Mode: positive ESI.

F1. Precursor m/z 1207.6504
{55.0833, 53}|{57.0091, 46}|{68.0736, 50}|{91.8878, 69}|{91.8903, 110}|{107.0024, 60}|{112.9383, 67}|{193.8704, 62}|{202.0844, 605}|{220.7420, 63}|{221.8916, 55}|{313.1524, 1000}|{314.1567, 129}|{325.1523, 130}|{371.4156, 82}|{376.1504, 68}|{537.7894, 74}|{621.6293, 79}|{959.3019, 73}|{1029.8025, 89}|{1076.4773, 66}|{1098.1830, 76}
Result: No annotation. Retention 4.5 min.

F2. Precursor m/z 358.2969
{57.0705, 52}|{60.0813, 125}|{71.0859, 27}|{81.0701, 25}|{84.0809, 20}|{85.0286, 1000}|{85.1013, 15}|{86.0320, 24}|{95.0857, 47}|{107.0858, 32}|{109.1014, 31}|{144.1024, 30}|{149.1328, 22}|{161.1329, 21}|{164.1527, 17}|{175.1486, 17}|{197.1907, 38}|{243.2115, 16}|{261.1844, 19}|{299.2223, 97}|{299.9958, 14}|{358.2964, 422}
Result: acylcarnitine; CAR 13:0; C20H39NO4; [M+H]+. Retention 4.6 min.
Peak formulas, by exact mass: 358.2964 C20H40NO4+ (precursor); 299.2223 C17H31O4+ (loss of C3H9N); 95.0857 C7H11+; 85.0286 C4H5O2+; 60.0813 C3H10N+; 57.0705 C4H9+

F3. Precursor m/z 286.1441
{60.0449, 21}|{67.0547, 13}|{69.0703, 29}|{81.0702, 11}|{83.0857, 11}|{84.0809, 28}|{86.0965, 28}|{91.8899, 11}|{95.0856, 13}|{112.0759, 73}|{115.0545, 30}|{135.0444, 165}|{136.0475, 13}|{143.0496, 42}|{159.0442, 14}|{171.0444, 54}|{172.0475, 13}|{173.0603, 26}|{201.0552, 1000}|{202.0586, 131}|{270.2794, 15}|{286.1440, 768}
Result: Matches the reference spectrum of Piperine. Formula C17H19NO3, ion [M+H]+, structure O=C(C=CC=Cc1ccc2c(c1)OCO2)N1CCCCC1. (Alkaloids and derivatives). Retention 4.6 min.
Peak formulas, by exact mass: 286.1440 C17H20NO3+ (precursor); 201.0552 C12H9O3+ (piece *C(=O)C=CC=Cc1ccc2c(c1)OCO2); 173.0603 C11H9O2+ (piece *C=CC=Cc1ccc2c(c1)OCO2); 171.0444 C11H7O2+; 159.0442 C10H7O2+; 143.0496 C10H7O+; 135.0444 C8H7O2+; 115.0545 C9H7+; 112.0759 C6H10NO+ (piece *C(=O)N1CCCCC1); 86.0965 C5H12N+ (piece *N1CCCCC1); 84.0809 C5H10N+ tetrahydropyridinium (piperidine type)

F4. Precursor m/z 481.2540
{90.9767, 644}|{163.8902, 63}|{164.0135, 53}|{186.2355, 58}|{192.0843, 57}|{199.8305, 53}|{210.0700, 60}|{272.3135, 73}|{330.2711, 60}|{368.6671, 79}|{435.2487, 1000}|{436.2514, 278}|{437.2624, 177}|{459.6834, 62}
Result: Unassigned. Retention 4.6 min.

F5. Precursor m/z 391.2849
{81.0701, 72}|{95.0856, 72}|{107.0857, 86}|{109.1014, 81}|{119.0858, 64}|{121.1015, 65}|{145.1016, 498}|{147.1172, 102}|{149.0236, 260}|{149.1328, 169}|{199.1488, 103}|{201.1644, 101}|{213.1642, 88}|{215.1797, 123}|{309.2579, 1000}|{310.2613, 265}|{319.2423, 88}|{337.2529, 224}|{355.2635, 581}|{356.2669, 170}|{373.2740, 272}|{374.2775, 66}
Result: Putatively 12-Ketolithocholic acid (C24H38O4, [M+H]+): CC(CCC(=O)O)C1CCC2C3CCC4CC(O)CCC4(C)C3CC(=O)C12C. (Lipids and lipid-like molecules > Steroids and steroid derivatives). Retention 4.6 min.
Peak formulas, by exact mass: 373.2740 C24H37O3+ (loss of H2O); 355.2635 C24H35O2+ (loss of 2 H2O); 337.2529 C24H33O+ (loss of 3 H2O); 319.2423 C24H31+ (loss of H8O4); 309.2579 C23H33+ (loss of CH6O4); 215.1797 C16H23+; 213.1642 C16H21+; 201.1644 C15H21+; 199.1488 C15H19+; 149.1328 C11H17+; 147.1172 C11H15+; 145.1016 C11H13+; 121.1015 C9H13+; 119.0858 C9H11+; 109.1014 C8H13+; 107.0857 C8H11+; 95.0856 C7H11+; 81.0701 C6H9+

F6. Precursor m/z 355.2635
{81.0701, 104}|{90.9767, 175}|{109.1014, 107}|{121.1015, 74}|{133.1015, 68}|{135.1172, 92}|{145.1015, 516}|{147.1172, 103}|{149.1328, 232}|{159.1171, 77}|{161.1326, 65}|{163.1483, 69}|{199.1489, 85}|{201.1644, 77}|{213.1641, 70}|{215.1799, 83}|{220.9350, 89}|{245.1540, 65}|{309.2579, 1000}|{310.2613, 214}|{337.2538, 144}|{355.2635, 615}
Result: Ion formula C24H35O2+; adduct and structure open. Class: Steroids and steroid derivatives. May be an in-source fragment. Estimated probability 1.00. Retention 4.7 min.
Peak formulas, by exact mass: 355.2635 C24H35O2+ (precursor); 337.2538 C24H33O+ (loss of H2O); 309.2579 C23H33+ (loss of CH2O2); 245.1540 C16H21O2+; 215.1799 C16H23+; 213.1641 C16H21+; 201.1644 C15H21+; 199.1489 C15H19+; 163.1483 C12H19+; 161.1326 C12H17+; 159.1171 C12H15+; 149.1328 C11H17+; 147.1172 C11H15+; 145.1015 C11H13+; 135.1172 C10H15+; 133.1015 C10H13+; 121.1015 C9H13+; 109.1014 C8H13+; 81.0701 C6H9+

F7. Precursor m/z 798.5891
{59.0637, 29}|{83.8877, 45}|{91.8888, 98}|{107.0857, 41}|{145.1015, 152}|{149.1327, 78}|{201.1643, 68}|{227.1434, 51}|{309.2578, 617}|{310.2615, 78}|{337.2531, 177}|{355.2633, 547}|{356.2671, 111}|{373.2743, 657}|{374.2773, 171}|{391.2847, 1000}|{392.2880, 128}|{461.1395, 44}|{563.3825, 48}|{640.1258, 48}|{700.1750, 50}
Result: Ion formula C48H80NO8+; adduct and structure open. Another ion of the same compound would help confirm this. Estimated probability 0.93. Retention 4.7 min.
Peak formulas, by exact mass: 391.2847 C24H39O4+; 373.2743 C24H37O3+; 355.2633 C24H35O2+; 337.2531 C24H33O+; 309.2578 C23H33+; 227.1434 C16H19O+; 201.1643 C15H21+; 149.1327 C11H17+; 145.1015 C11H13+; 107.0857 C8H11+

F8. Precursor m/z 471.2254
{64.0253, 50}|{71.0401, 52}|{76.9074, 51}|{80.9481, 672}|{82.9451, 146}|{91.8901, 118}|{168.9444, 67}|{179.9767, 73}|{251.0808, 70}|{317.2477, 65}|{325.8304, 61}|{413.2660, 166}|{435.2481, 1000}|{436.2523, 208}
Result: No confident match or formula. Retention 4.7 min.

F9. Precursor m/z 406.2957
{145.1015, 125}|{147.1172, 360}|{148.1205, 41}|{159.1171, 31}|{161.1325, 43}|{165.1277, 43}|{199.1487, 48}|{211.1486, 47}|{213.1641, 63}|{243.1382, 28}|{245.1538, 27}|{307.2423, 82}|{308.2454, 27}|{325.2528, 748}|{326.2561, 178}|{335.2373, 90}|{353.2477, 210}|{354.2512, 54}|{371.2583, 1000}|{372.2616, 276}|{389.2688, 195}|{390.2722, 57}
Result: Ion formula C24H40NO4+; adduct and structure open. Class: Steroids and steroid derivatives. Estimated probability 1.00. Retention 4.7 min.
Peak formulas, by exact mass: 389.2688 C24H37O4+ (loss of NH3); 371.2583 C24H35O3+ (loss of H2O + NH3); 353.2477 C24H33O2+ (loss of 2 H2O + NH3); 335.2373 C24H31O+ (loss of H9NO3); 325.2528 C23H33O+ (loss of CH7NO3); 307.2423 C23H31+ (loss of CH9NO4); 213.1641 C16H21+; 211.1486 C16H19+; 199.1487 C15H19+; 165.1277 C11H17O+; 161.1325 C12H17+; 147.1172 C11H15+; 145.1015 C11H13+

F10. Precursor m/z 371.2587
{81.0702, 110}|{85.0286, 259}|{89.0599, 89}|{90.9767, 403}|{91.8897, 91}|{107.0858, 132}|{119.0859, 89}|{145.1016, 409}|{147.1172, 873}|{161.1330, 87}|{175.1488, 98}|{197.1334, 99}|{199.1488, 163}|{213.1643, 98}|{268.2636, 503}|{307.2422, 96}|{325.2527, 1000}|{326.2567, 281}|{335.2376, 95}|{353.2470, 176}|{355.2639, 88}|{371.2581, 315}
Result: Ion formula C24H35O3+; adduct and structure open. Estimated probability 1.00. Retention 4.8 min.
Peak formulas, by exact mass: 371.2581 C24H35O3+ (precursor); 335.2376 C24H31O+ (loss of 2 H2O); 325.2527 C23H33O+ (loss of CH2O2); 307.2422 C23H31+ (loss of CH2O2 + H2O); 213.1643 C16H21+; 199.1488 C15H19+; 197.1334 C15H17+; 175.1488 C13H19+; 161.1330 C12H17+; 147.1172 C11H15+; 145.1016 C11H13+; 119.0859 C9H11+; 107.0858 C8H11+; 85.0286 C4H5O2+; 81.0702 C6H9+
Chance of each structure for C24H36O4 [M+H-H2O]+: 3,12-Diketocholanic acid, CC(CCC(=O)O)C1CCC2C3CCC4CC(=O)CCC4(C)C3CC(=O)C12C: 0.42; something else: 0.58

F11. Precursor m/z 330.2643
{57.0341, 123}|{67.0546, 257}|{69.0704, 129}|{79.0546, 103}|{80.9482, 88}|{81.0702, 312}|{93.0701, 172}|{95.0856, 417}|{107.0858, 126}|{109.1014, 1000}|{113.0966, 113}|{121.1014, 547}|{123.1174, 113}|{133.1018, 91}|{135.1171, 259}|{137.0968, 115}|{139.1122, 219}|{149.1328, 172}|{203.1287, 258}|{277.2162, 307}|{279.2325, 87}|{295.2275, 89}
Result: Ion formula C18H36NO4+; adduct and structure open. Estimated probability 1.00. Retention 4.8 min.
Peak formulas, by exact mass: 295.2275 C18H31O3+ (loss of H2O + NH3); 277.2162 C18H29O2+ (loss of 2 H2O + NH3); 203.1287 C10H19O4+; 149.1328 C11H17+; 139.1122 C9H15O+; 137.0968 C9H13O+; 135.1171 C10H15+; 133.1018 C10H13+; 123.1174 C9H15+; 121.1014 C9H13+; 113.0966 C7H13O+; 109.1014 C8H13+; 107.0858 C8H11+; 95.0856 C7H11+; 93.0701 C7H9+; 81.0702 C6H9+; 79.0546 C6H7+; 69.0704 C5H9+; 67.0546 C5H7+; 57.0341 C3H5O+

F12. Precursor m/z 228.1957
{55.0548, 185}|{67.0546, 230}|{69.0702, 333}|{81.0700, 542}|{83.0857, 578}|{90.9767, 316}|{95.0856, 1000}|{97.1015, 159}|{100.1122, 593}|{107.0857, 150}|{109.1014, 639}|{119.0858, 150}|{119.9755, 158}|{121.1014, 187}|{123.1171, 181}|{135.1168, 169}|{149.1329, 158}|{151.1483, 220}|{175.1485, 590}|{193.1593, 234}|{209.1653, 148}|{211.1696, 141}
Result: Ion formula C13H26NO2+; adduct and structure open. Estimated probability 1.00. Retention 4.8 min.
Peak formulas, by exact mass: 211.1696 C13H23O2+ (loss of NH3); 193.1593 C13H21O+ (loss of H2O + NH3); 175.1485 C13H19+ (loss of 2 H2O + NH3); 151.1483 C11H19+ (loss of C2H7NO2); 149.1329 C11H17+ (loss of C2H9NO2); 135.1168 C10H15+ (loss of C3H11NO2); 123.1171 C9H15+; 121.1014 C9H13+; 119.0858 C9H11+; 109.1014 C8H13+; 107.0857 C8H11+; 100.1122 C6H14N+; 97.1015 C7H13+; 95.0856 C7H11+; 83.0857 C6H11+; 81.0700 C6H9+; 69.0702 C5H9+; 67.0546 C5H7+; 55.0548 C4H7+

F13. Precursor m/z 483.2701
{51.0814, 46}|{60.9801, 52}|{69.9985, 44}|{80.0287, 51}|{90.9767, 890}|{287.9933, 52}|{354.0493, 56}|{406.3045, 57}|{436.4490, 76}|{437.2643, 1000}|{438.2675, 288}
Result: No confident match or formula. Retention 4.9 min.

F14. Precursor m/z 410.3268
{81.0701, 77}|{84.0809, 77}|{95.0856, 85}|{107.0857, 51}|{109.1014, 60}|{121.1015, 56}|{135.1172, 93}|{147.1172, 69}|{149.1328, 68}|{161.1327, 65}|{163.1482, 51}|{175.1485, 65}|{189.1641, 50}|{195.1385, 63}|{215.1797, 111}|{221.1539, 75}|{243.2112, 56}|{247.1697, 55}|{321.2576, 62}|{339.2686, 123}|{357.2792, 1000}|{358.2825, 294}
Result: Ion formula C24H44NO4+; adduct and structure open. Class: Steroids and steroid derivatives. Estimated probability 1.00. Retention 4.9 min.
Peak formulas, by exact mass: 357.2792 C24H37O2+ (loss of 2 H2O + NH3); 339.2686 C24H35O+ (loss of H9NO3); 321.2576 C24H33+ (loss of H11NO4); 221.1539 C14H21O2+; 215.1797 C16H23+; 195.1385 C12H19O2+; 189.1641 C14H21+; 175.1485 C13H19+; 163.1482 C12H19+; 161.1327 C12H17+; 149.1328 C11H17+; 147.1172 C11H15+; 135.1172 C10H15+; 121.1015 C9H13+; 109.1014 C8H13+; 107.0857 C8H11+; 95.0856 C7H11+; 81.0701 C6H9+

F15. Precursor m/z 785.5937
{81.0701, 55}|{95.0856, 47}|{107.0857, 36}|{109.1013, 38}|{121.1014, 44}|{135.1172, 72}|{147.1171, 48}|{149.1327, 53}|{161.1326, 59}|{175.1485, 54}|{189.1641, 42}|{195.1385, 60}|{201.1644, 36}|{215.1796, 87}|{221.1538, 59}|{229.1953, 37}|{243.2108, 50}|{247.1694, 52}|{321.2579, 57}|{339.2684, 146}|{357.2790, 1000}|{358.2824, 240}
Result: Ion formula C48H81O8+; adduct and structure open. Estimated probability 1.00. Retention 4.9 min.
Peak formulas, by exact mass: 357.2790 C24H37O2+; 339.2684 C24H35O+; 321.2579 C24H33+; 247.1694 C16H23O2+; 243.2108 C18H27+; 221.1538 C14H21O2+; 215.1796 C16H23+; 195.1385 C12H19O2+; 189.1641 C14H21+; 175.1485 C13H19+; 161.1326 C12H17+; 149.1327 C11H17+; 147.1171 C11H15+; 135.1172 C10H15+; 121.1014 C9H13+; 95.0856 C7H11+; 81.0701 C6H9+
Chance of each structure for C24H40O4 [2M+H]+: Deoxycholic acid, CC(CCC(=O)O)C1CCC2C3CCC4CC(O)CCC4(C)C3CC(O)C12C: 0.30; ChenoDeoxyCholic acid, CC(CCC(=O)O)C1CCC2C3C(O)CC4CC(O)CCC4(C)C3CCC12C: 0.13; Hyodeoxycholic acid, CC(CCC(=O)O)C1CCC2C3CC(O)C4CC(O)CCC4(C)C3CCC12C: 0.05; CC(CCC(=O)O)C1CCC2C3CCC4CC(O)CCC4(C)C3C(O)CC12C: 0.04; 1beta,3alpha-Dihydroxy-5beta-cholan-24-oic Acid, CC(CCC(=O)O)C1CCC2C3CCC4CC(O)CC(O)C4(C)C3CCC12C: 0.03; something else: 0.45

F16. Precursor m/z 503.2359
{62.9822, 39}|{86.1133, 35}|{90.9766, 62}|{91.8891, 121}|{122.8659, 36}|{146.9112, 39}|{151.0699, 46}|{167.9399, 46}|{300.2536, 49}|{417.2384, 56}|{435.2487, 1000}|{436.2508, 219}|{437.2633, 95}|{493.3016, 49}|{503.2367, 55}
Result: No annotation. Retention 5.0 min.

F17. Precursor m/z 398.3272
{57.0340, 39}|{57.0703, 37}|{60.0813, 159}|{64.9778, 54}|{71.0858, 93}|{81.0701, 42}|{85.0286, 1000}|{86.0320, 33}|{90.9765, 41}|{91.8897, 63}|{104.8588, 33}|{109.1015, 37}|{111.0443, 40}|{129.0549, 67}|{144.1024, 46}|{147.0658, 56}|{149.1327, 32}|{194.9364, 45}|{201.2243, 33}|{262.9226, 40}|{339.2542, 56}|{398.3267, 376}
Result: acylcarnitine; CAR 16:1; C23H43NO4; [M+H]+. Retention 5.0 min.
Peak formulas, by exact mass: 398.3267 C23H44NO4+ (precursor); 339.2542 C20H35O4+ (loss of C3H9N); 147.0658 C6H11O4+; 144.1024 C7H14NO2+; 129.0549 C6H9O3+; 111.0443 C6H7O2+; 85.0286 C4H5O2+; 81.0701 C6H9+; 71.0858 C5H11+; 60.0813 C3H10N+

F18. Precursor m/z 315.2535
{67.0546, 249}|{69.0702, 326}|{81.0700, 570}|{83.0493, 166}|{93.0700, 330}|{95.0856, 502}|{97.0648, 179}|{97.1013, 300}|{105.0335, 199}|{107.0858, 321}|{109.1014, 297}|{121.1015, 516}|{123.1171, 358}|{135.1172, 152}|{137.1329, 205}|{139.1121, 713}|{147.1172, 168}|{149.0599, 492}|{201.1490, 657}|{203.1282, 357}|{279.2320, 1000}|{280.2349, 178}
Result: Ion C18H35O4+, likely [M+H]+ of C18H34O4; structure open. Estimated probability 0.87. Retention 5.1 min.
Peak formulas, by exact mass: 279.2320 C18H31O2+ (loss of 2 H2O); 203.1282 C10H19O4+; 201.1490 C11H21O3+; 147.1172 C11H15+; 139.1121 C9H15O+; 137.1329 C10H17+; 135.1172 C10H15+; 123.1171 C9H15+; 121.1015 C9H13+; 109.1014 C8H13+; 107.0858 C8H11+; 105.0335 C7H5O+; 97.1013 C7H13+; 97.0648 C6H9O+; 95.0856 C7H11+; 93.0700 C7H9+; 83.0493 C5H7O+; 81.0700 C6H9+; 69.0702 C5H9+; 67.0546 C5H7+

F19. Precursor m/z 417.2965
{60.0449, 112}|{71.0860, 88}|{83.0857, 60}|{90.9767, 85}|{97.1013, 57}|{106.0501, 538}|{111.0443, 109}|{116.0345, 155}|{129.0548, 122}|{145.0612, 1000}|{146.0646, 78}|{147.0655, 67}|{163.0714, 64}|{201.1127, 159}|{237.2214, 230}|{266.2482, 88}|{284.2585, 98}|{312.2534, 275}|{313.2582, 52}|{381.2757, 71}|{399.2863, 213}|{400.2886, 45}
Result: Ion C21H41N2O6+, likely [M+H]+ of C21H40N2O6; structure open. Class: Carboxylic acids and derivatives. Estimated probability 0.97. Retention 5.1 min.
Peak formulas, by exact mass: 399.2863 C21H39N2O5+ (loss of H2O); 381.2757 C21H37N2O4+ (loss of 2 H2O); 312.2534 C18H34NO3+; 284.2585 C17H34NO2+; 266.2482 C17H32NO+; 237.2214 C16H29O+; 201.1127 C10H17O4+; 163.0714 C5H11N2O4+; 145.0612 C5H9N2O3+; 129.0548 C6H9O3+; 116.0345 C4H6NO3+; 111.0443 C6H7O2+; 106.0501 C3H8NO3+; 97.1013 C7H13+; 83.0857 C6H11+; 71.0860 C5H11+; 60.0449 C2H6NO+
Chance of each structure for C21H40N2O6 [M+H]+: CCCCCCCCCCCCCC(O)CC(=O)NCC(=O)NC(CO)C(=O)O (in silico): 0.15; CC(C)CCCCCCCCCCC(O)CC(=O)NCC(=O)NC(CO)C(=O)O (in silico): 0.06; something else: 0.79

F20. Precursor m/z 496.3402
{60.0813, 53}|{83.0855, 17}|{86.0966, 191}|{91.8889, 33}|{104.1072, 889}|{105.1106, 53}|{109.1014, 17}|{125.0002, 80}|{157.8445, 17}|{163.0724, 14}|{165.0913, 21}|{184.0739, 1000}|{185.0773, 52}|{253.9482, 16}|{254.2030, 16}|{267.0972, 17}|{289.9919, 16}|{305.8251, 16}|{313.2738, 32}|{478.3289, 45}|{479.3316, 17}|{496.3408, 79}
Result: Lipid: LPC 16:0 (C24H50NO7P, [M+H]+). The spectrum gives chain length, not branching or attachment site. Retention 5.3 min.
Peak formulas, by exact mass: 496.3408 C24H51NO7P+ (precursor); 478.3289 C24H49NO6P+ (loss of H2O); 184.0739 C5H15NO4P+; 125.0002 C2H6O4P+; 104.1072 C5H14NO+; 86.0966 C5H12N+; 60.0813 C3H10N+

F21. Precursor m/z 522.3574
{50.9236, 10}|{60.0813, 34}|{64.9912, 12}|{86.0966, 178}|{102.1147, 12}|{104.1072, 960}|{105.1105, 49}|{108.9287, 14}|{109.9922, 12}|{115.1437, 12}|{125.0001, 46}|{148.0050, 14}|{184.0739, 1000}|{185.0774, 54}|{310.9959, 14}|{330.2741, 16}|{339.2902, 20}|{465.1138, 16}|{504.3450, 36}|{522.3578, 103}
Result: lysophosphatidylcholine; LPC 18:1; C26H52NO7P; [M+H]+. Retention 5.4 min.
Peak formulas, by exact mass: 522.3578 C26H53NO7P+ (precursor); 184.0739 C5H15NO4P+; 125.0001 C2H6O4P+; 104.1072 C5H14NO+; 86.0966 C5H12N+

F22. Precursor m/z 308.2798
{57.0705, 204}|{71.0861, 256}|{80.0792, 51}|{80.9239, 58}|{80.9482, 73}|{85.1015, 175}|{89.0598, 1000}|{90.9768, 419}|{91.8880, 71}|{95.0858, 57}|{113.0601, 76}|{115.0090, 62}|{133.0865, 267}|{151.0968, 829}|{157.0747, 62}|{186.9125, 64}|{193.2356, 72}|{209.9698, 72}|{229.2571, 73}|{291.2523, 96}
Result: Ion C16H38NO4+, likely [M+NH4]+ of C16H34O4; structure open. Class: Organooxygen compounds. Estimated probability 0.96. Retention 5.4 min.
Peak formulas, by exact mass: 151.0968 C6H15O4+; 113.0601 C6H9O2+; 95.0858 C7H11+; 85.1015 C6H13+; 71.0861 C5H11+; 57.0705 C4H9+
Chance of each structure for C16H34O4 [M+NH4]+: 2-[2-(2-decoxyethoxy)ethoxy]ethanol, CCCCCCCCCCOCCOCCOCCO: 0.49; 2-[2-[2-(8-methylnonoxy)ethoxy]ethoxy]ethanol, CC(C)CCCCCCCOCCOCCOCCO: 0.14; 2-[2-[2-(3-methylnonoxy)ethoxy]ethoxy]ethanol, CCCCCCC(C)CCOCCOCCOCCO: 0.06; 2-[2-[2-(7-methylnonoxy)ethoxy]ethoxy]ethanol, CCC(C)CCCCCCOCCOCCOCCO: 0.04; something else: 0.27

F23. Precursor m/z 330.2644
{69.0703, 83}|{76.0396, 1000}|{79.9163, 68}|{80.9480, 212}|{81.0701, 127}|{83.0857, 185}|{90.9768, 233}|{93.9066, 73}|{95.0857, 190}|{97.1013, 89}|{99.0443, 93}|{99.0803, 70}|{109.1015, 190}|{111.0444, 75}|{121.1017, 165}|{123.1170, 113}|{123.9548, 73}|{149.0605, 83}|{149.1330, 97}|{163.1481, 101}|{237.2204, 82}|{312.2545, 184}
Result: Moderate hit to 3-hydroxyhexadecanoyl glycine, C(CCCCCCC)CCCCCC(O)CC(=O)NCC(=O)O; C18H35NO4 as [M+H]+. The formula is firmer than the structure. The spectrum does not place double bonds or branches. Retention 5.5 min.
Peak formulas, by exact mass: 312.2545 C18H34NO3+ (loss of H2O); 163.1481 C12H19+; 149.1330 C11H17+; 123.1170 C9H15+; 121.1017 C9H13+; 109.1015 C8H13+; 97.1013 C7H13+; 95.0857 C7H11+; 83.0857 C6H11+; 81.0701 C6H9+; 76.0396 C2H6NO2+; 69.0703 C5H9+

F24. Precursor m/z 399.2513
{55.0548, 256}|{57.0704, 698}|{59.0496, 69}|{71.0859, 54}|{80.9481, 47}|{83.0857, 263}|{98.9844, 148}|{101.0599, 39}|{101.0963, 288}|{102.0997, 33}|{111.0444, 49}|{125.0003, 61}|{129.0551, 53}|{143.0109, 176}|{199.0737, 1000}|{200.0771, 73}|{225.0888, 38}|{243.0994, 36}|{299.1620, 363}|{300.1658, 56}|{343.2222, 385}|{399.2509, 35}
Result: C18H39O7P, seen as [M+H]+; assigned to Tri(butoxyethyl)phosphate, CCCCOCCOP(=O)(OCCOCCCC)OCCOCCCC. Class: Organic phosphoric acids and derivatives. Estimated probability 0.94. Retention 5.6 min.
Peak formulas, by exact mass: 399.2509 C18H40O7P+ (precursor); 299.1620 C12H28O6P+ (piece *OP(=O)(OCCOCCCC)OCCOCCCC); 199.0737 C6H16O5P+; 143.0109 C2H8O5P+; 129.0551 C6H9O3+; 125.0003 C2H6O4P+; 111.0444 C6H7O2+; 101.0963 C6H13O+ (piece *CCOCCCC); 98.9844 H4O4P+; 83.0857 C6H11+; 71.0859 C5H11+; 59.0496 C3H7O+; 57.0704 C4H9+ (piece *CCCC); 55.0548 C4H7+
Chance of each structure for C18H39O7P [M+H]+: Tri(butoxyethyl)phosphate, CCCCOCCOP(=O)(OCCOCCCC)OCCOCCCC: 0.94; something else: 0.06

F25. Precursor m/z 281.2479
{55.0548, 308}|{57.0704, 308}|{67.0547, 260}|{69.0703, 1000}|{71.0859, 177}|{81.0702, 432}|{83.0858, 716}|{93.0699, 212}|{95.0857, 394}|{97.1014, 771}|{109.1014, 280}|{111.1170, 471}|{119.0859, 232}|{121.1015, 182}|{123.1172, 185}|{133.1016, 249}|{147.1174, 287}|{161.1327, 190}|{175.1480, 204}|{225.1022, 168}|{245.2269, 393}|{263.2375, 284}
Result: Ion formula C18H33O2+; adduct and structure open. Estimated probability 1.00. Retention 5.6 min.
Peak formulas, by exact mass: 263.2375 C18H31O+ (loss of H2O); 245.2269 C18H29+ (loss of 2 H2O); 147.1174 C11H15+; 133.1016 C10H13+; 123.1172 C9H15+; 121.1015 C9H13+; 119.0859 C9H11+; 111.1170 C8H15+; 109.1014 C8H13+; 97.1014 C7H13+; 95.0857 C7H11+; 93.0699 C7H9+; 83.0858 C6H11+; 81.0702 C6H9+; 71.0859 C5H11+; 69.0703 C5H9+; 67.0547 C5H7+; 57.0704 C4H9+; 55.0548 C4H7+

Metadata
Organism or sample type: Homo sapiens
Instrument: Q Exactive
Preparation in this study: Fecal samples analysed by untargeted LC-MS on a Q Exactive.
Clinical group: inflammatory bowel disease
Material: feces
Study: IBD Stool Samples Metabolomics
